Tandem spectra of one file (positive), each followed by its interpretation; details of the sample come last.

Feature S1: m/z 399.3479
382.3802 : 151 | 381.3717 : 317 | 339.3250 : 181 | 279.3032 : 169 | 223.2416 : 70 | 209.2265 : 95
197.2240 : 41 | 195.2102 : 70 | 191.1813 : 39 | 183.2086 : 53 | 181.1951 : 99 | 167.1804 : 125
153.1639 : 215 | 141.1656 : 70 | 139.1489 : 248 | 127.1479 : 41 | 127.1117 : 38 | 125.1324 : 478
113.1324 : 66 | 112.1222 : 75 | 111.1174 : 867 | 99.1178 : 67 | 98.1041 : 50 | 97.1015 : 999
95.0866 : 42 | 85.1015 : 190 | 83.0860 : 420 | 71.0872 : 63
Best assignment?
Likely formula C24H46O4 ([M+H]+, ion C24H47O4+). Confidence 0.94. Elutes at 15.6 min.

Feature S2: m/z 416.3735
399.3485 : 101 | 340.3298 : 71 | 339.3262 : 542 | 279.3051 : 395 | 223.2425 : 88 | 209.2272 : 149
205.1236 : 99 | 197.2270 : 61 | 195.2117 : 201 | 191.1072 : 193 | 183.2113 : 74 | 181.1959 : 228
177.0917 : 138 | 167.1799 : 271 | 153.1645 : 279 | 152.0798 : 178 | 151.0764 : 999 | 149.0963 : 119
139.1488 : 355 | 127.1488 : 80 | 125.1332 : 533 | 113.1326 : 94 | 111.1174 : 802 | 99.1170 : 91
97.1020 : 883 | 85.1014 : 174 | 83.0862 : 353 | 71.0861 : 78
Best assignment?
Likely formula C24H46O4 ([M+NH4]+, ion C24H50NO4+). Confidence 0.92. Elutes at 15.6 min.

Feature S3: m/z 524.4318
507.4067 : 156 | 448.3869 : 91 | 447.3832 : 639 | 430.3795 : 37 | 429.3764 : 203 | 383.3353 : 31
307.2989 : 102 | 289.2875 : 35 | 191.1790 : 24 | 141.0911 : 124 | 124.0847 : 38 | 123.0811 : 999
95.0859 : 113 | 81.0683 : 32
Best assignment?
Likely formula C31H54O5 ([M+NH4]+, ion C31H58NO5+). Confidence 0.98. Elutes at 16.0 min.

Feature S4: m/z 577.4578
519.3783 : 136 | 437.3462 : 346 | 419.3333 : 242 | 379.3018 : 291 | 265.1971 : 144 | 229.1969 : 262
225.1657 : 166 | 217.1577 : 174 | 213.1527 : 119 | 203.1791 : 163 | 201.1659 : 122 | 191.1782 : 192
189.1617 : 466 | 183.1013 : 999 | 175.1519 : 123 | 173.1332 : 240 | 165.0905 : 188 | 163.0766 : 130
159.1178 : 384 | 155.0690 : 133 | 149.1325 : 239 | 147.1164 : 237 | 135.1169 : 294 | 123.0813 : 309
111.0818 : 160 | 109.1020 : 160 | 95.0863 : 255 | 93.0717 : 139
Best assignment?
Composition C34H61N2O5+; not identified further. Another ion of the same compound would help confirm this. Confidence 0.92. Elutes at 15.6 min.

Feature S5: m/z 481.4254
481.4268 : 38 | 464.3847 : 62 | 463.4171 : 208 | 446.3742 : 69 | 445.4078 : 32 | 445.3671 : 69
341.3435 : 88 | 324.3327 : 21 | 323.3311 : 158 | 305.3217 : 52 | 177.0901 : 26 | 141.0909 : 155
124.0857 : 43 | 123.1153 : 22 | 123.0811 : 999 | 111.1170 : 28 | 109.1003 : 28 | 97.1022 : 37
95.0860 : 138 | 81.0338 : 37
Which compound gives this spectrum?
Tentative composition C30H57O4+. Another ion of the same compound would help confirm this. Confidence 0.52. Elutes at 15.8 min.

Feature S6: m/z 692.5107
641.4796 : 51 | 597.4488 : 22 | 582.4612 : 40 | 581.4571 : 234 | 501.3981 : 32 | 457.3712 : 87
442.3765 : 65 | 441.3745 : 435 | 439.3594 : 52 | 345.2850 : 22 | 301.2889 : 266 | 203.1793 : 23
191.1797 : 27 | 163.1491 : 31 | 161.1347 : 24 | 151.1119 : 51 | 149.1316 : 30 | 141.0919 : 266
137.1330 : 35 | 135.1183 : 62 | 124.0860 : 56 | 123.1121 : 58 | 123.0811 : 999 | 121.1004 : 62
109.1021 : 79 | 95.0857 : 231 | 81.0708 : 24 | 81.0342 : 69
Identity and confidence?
Likely formula C40H66O8 ([M+NH4]+, ion C40H70NO8+). Confidence 0.94. Elutes at 15.9 min.

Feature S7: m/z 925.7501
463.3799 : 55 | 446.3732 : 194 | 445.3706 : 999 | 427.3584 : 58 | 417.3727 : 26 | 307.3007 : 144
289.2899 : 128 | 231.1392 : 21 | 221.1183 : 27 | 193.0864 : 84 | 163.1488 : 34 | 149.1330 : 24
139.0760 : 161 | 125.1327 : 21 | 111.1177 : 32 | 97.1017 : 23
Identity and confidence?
Composition C58H101O8+; not identified further. Confidence 0.90. Elutes at 15.7 min.

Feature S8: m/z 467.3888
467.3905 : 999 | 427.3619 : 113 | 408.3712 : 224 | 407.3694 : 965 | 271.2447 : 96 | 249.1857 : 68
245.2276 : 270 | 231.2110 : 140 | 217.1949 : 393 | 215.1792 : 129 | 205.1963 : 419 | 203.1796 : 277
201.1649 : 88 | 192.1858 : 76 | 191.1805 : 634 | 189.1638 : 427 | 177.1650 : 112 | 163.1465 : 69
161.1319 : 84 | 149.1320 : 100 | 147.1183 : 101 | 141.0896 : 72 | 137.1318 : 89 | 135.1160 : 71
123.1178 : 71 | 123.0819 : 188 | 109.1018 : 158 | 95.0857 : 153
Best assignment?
Composition C32H51O2+; not identified further. Confidence 1.00. Elutes at 15.8 min.

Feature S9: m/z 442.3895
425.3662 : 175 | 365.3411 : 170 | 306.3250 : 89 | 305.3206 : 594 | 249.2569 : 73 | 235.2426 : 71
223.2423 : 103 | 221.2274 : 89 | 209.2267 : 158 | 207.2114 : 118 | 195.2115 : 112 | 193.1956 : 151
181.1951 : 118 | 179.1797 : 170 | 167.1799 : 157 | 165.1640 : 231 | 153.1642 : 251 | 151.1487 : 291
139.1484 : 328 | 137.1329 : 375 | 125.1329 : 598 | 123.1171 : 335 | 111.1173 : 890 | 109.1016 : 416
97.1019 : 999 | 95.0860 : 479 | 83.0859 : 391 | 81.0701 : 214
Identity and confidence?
Composition C26H52NO4+; not identified further. Confidence 1.00. Elutes at 15.9 min.

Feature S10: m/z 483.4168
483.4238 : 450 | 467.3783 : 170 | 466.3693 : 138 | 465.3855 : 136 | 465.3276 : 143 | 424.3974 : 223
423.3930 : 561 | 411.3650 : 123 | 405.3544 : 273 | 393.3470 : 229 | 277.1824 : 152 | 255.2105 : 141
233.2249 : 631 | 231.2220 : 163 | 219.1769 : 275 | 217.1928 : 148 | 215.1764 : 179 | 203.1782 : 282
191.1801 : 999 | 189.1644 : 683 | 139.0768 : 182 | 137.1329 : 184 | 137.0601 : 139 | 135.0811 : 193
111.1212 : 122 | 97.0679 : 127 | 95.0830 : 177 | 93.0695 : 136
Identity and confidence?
Composition C28H55N2O4+; not identified further. Another ion of the same compound would help confirm this. Confidence 0.95. Elutes at 16.0 min.

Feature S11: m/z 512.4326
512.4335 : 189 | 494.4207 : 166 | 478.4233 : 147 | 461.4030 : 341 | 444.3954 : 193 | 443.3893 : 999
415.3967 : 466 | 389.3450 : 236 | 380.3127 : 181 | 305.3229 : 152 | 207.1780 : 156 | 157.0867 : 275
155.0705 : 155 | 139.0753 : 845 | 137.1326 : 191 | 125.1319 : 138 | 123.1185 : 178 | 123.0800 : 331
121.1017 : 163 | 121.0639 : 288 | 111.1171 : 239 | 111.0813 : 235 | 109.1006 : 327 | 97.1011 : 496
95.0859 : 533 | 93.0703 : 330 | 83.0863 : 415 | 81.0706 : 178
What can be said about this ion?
Level 4: C30H57NO5 | [M+H]+. Elutes at 15.7 min.

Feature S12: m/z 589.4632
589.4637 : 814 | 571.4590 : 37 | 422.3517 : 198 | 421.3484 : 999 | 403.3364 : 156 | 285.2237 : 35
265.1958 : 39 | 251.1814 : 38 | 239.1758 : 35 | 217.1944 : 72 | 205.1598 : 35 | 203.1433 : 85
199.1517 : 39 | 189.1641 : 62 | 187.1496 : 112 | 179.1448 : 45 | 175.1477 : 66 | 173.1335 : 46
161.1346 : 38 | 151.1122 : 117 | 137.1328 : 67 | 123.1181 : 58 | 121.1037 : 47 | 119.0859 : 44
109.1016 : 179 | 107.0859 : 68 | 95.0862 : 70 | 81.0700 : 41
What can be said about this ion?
Composition C40H61O3+; not identified further. Confidence 0.96. Elutes at 16.1 min.

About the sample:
Source given for the study: eudicotyledons
Acquired on: Maxis II q-TOF
Preparation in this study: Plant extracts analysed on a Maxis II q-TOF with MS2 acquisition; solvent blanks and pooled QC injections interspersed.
Study: Various plant parts
